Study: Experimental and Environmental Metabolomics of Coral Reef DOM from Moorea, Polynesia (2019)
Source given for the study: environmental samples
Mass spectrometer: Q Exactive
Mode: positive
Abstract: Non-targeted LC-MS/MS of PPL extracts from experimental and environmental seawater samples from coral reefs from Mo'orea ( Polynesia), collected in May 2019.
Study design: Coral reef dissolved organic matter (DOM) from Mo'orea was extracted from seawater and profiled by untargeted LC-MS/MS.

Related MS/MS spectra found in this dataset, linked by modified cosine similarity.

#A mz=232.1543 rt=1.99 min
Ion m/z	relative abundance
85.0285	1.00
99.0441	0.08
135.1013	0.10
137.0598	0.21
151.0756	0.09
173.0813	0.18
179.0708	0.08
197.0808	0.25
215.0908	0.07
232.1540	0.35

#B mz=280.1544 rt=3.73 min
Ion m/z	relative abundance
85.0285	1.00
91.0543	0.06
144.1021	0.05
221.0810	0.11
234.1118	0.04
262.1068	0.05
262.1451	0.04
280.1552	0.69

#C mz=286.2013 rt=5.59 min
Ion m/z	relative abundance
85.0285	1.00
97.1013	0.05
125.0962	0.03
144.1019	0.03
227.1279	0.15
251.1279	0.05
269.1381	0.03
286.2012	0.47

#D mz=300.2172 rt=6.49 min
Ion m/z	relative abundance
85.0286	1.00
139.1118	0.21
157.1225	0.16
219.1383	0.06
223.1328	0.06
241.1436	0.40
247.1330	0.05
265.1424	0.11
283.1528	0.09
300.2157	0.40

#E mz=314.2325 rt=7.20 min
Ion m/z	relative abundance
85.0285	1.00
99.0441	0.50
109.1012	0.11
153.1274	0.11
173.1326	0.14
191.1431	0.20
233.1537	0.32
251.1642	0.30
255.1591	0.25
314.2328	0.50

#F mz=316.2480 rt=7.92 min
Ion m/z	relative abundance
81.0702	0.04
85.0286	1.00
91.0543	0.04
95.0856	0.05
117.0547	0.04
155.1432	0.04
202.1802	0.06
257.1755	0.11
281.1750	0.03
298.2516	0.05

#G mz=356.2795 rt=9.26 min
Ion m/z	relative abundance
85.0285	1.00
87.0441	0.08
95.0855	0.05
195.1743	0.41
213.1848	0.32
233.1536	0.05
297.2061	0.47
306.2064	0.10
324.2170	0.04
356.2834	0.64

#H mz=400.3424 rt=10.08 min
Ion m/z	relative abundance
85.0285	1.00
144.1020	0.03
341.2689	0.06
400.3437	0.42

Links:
H vs F: delta m/z 84.0945, +C6H12
F vs C: delta m/z 30.0467, +C2H6
D vs C: delta m/z 14.0159, +CH2
C vs B: delta m/z 6.0469, +H6
C vs A: delta m/z 54.0469, +C4H6
G vs D: delta m/z 56.0623, +C4H8
E vs D: delta m/z 14.0153, +CH2

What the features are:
F: [M+H]+ of CAR 10:0, C17H33NO4 (rule-based lipid annotation).
H: The ion is C23H46NO4+. Estimated probability 1.00.
C: The ion is C15H28NO4+. Class: Fatty Acyls.
D: [M+H]+ of CAR 9:1, C16H29NO4 (rule-based lipid annotation).
B: The ion is C15H22NO4+. Class: Fatty Acyls. Estimated probability 1.00.
A: acylcarnitine; CAR 4:0; C11H21NO4; [M+H]+.
G: Lipid: CAR 13:1 (C20H37NO4, [M+H]+). The chain is known only by its carbons and double bonds.
E: Level 3: CAR 10:1 | C17H31NO4 | [M+H]+.
